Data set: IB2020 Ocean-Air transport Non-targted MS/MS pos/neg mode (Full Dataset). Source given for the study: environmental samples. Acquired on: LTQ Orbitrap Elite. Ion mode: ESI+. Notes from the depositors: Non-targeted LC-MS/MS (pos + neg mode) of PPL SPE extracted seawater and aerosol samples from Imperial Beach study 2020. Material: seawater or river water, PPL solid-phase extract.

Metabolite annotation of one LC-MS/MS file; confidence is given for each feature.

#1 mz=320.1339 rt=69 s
84.044=5% [C4H6NO+]; 98.060=5% [C5H8NO+]; 103.039=1%; 126.055=49% [C6H8NO2+ loss of C7H14O6]; 130.050=1%; 154.049=1%; 172.060=6% [C7H10NO4+ loss of C6H12O4]; 173.128=4%; 186.076=8% [C8H12NO4+ loss of C5H10O4]; 188.091=1%; 200.091=100% [C9H14NO4+ loss of C4H8O4]; 203.102=2%; 204.086=20% [C8H14NO5+ loss of C5H8O3]; 228.086=41% [C10H14NO5+ loss of C3H8O3]; 230.102=3%; 246.097=18% [C10H16NO6+ loss of C3H6O2]; 302.123=4% [C13H20NO7+ loss of H2O]; 320.133=24% [precursor]
Result: The ion is C13H22NO8+. Confidence 0.97.

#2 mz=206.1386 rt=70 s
86.096=100% [C5H12N+ loss of C4H8O4]; 103.039=13% [C4H7O3+ loss of C5H13NO]; 132.102=2%; 178.072=4%; 188.128=8% [C9H18NO3+ loss of H2O]; 206.139=11% [precursor]
Result: The ion is C9H20NO4+. Class: Carboxylic acids and derivatives. Confidence 1.00.

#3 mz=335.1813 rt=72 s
72.080=10% [C4H10N+]; 84.044=4%; 86.096=44% [C5H12N+]; 102.054=12% [C4H8NO2+]; 103.039=6% [C4H7O3+]; 116.070=18% [C5H10NO2+]; 160.096=2%; 183.113=3%; 186.076=5% [C8H12NO4+ loss of C6H15NO3]; 197.128=3%; 204.086=34% [C8H14NO5+ loss of C6H13NO2]; 211.108=4%; 215.139=21% [C10H19N2O3+ loss of C4H8O4]; 218.102=11% [C9H16NO5+ loss of C5H11NO2]; 222.097=100% [C8H16NO6+ loss of C6H11NO]; 236.112=60% [C9H18NO6+ loss of C5H9NO]; 243.134=7% [C11H19N2O4+ loss of C3H8O3]; 317.170=24% [C14H25N2O6+ loss of H2O]
Result: Ion C14H27N2O7+, likely [M+H]+ of C14H26N2O7; structure open. Class: Carboxylic acids and derivatives. Confidence 0.95.

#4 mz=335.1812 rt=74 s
72.080=17% [C4H10N+]; 84.044=4% [C4H6NO+]; 86.096=33% [C5H12N+]; 102.054=9% [C4H8NO2+]; 103.039=7% [C4H7O3+]; 116.070=30% [C5H10NO2+]; 183.112=6% [C9H15N2O2+ loss of C5H12O5]; 186.075=6% [C8H12NO4+ loss of C6H15NO3]; 197.128=3%; 204.086=32% [C8H14NO5+ loss of C6H13NO2]; 211.107=7%; 215.138=26% [C10H19N2O3+ loss of C4H8O4]; 218.102=21% [C9H16NO5+ loss of C5H11NO2]; 222.097=73% [C8H16NO6+ loss of C6H11NO]; 236.112=100% [C9H18NO6+ loss of C5H9NO]; 243.133=8% [C11H19N2O4+ loss of C3H8O3]; 317.113=3%; 317.170=27% [C14H25N2O6+ loss of H2O]
Result: Ion C14H27N2O7+, likely [M+H]+ of C14H26N2O7; structure open. Class: Carboxylic acids and derivatives. Confidence 0.96.

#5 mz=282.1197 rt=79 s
103.039=3% [C4H7O3+ loss of C7H9N5O]; 152.056=2% [C5H6N5O+ loss of C6H10O3]; 162.077=41% [C7H8N5+ loss of C4H8O4]; 166.072=1%; 190.072=6% [C8H8N5O+ loss of C3H8O3]; 208.082=22% [C8H10N5O2+ loss of C3H6O2]; 264.108=15% [C11H14N5O3+ loss of H2O]; 282.119=100% [precursor]
Result: The ion is C11H16N5O4+. Class: Carboxylic acids and derivatives. Confidence 0.99.

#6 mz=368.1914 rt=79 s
84.080=16% [C5H10N+]; 86.096=11% [C5H12N+]; 103.039=4% [C4H7O3+]; 129.102=16%; 144.065=5% [C6H10NO3+]; 162.076=10% [C6H12NO4+]; 190.143=5% [C9H20NO3+ loss of C6H10O6]; 200.127=6% [C10H18NO3+ loss of C5H12O6]; 206.138=10% [C9H20NO4+ loss of C6H10O5]; 212.127=5%; 218.138=24% [C10H20NO4+ loss of C5H10O5]; 230.138=15% [C11H20NO4+ loss of C4H10O5]; 248.149=15% [C11H22NO5+ loss of C4H8O4]; 284.148=100% [C14H22NO5+ loss of CH8O4]; 314.159=7% [C15H24NO6+ loss of 3 H2O]; 332.169=74% [C15H26NO7+ loss of 2 H2O]; 350.179=52% [C15H28NO8+ loss of H2O]; 351.190=6%
Result: Ion C15H30NO9+, likely [M+H]+ of C15H29NO9; structure open. Confidence 0.82.

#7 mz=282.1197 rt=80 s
103.039=3% [C4H7O3+ loss of C7H9N5O]; 152.056=1%; 162.077=51% [C7H8N5+ loss of C4H8O4]; 166.072=1%; 190.072=7% [C8H8N5O+ loss of C3H8O3]; 208.083=24% [C8H10N5O2+ loss of C3H6O2]; 264.108=16% [C11H14N5O3+ loss of H2O]; 282.119=100% [precursor]
Result: The ion is C11H16N5O4+. Class: Carboxylic acids and derivatives. Confidence 0.99.

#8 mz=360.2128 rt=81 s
70.065=21% [C4H8N+]; 86.096=7% [C5H12N+]; 98.059=2%; 132.065=2%; 141.102=2%; 169.097=2%; 183.149=100% [C10H19N2O+ loss of C6H11NO5]; 184.152=3%; 190.107=5% [C8H16NO4+ loss of C8H14N2O2]; 201.123=2%; 211.144=32% [C11H19N2O2+ loss of C5H11NO4]; 241.118=6% [C11H17N2O4+ loss of C5H13NO2]; 245.149=8% [C11H21N2O4+ loss of C5H9NO2]; 263.160=11% [C11H23N2O5+ loss of C5H7NO]; 289.175=3%; 324.191=3%; 342.200=2%; 360.210=11% [precursor]
Result: Ion C16H30N3O6+, likely [M+H]+ of C16H29N3O6; structure open. Class: Carboxylic acids and derivatives. Confidence 0.99.

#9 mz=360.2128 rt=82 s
70.065=20% [C4H8N+]; 86.096=6% [C5H12N+]; 98.060=3%; 132.065=2%; 183.149=100% [C10H19N2O+ loss of C6H11NO5]; 184.152=7%; 190.107=3%; 201.123=2%; 211.144=31% [C11H19N2O2+ loss of C5H11NO4]; 212.147=3%; 241.118=8% [C11H17N2O4+ loss of C5H13NO2]; 245.149=8% [C11H21N2O4+ loss of C5H9NO2]; 263.160=11% [C11H23N2O5+ loss of C5H7NO]; 289.175=3%; 324.191=2%; 342.202=2%; 343.150=2%; 360.214=11% [precursor]
Result: Ion C16H30N3O6+, likely [M+H]+ of C16H29N3O6; structure open. Class: Carboxylic acids and derivatives. Confidence 0.99.

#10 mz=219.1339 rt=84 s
60.044=25% [C2H6NO+ loss of C7H13NO3]; 86.096=21% [C5H12N+ loss of C4H7NO4]; 87.055=1% [C3H7N2O+ loss of C6H12O3]; 128.107=1% [C7H14NO+ loss of C2H5NO3]; 132.101=100% [C6H14NO2+ loss of C3H5NO2]; 155.118=1% [C8H15N2O+ loss of CH2O2 + H2O]; 173.128=69% [C8H17N2O2+ loss of CH2O2]; 201.123=14% [C9H17N2O3+ loss of H2O]; 219.134=32% [precursor]
Result: Serylleucine, C9H18N2O4, [M+H]+, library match (level 2). SMILES OCC(N)C(=O)NC(CC(C)C)C(=O)O Stereochemistry is not determined. Class: Organic acids and derivatives > Carboxylic acids and derivatives.

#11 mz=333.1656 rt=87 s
70.065=4%; 86.096=1%; 98.060=2%; 116.070=2%; 181.097=6% [C9H13N2O2+ loss of C5H12O5]; 190.107=8% [C8H16NO4+ loss of C6H9NO3]; 195.112=17% [C10H15N2O2+ loss of C4H10O5]; 209.092=13%; 223.107=2%; 236.112=2%; 241.118=2%; 283.129=2%; 297.144=9% [C14H21N2O5+ loss of 2 H2O]; 301.140=2%; 315.154=100% [C14H23N2O6+ loss of H2O]
Result: Ion C14H25N2O7+, likely [M+H]+ of C14H24N2O7; structure open. Class: Carboxylic acids and derivatives. Confidence 0.95.

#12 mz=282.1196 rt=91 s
103.039=3%; 110.071=3% [C5H8N3+ loss of C6H8N2O4]; 153.040=1%; 162.077=65% [C7H8N5+ loss of C4H8O4]; 163.081=3%; 190.072=10% [C8H8N5O+ loss of C3H8O3]; 208.083=23% [C8H10N5O2+ loss of C3H6O2]; 209.086=1%; 264.109=16% [C11H14N5O3+ loss of H2O]; 265.112=1%; 282.119=100% [precursor]
Result: The ion is C11H16N5O4+. Class: Carboxylic acids and derivatives. Confidence 0.99.
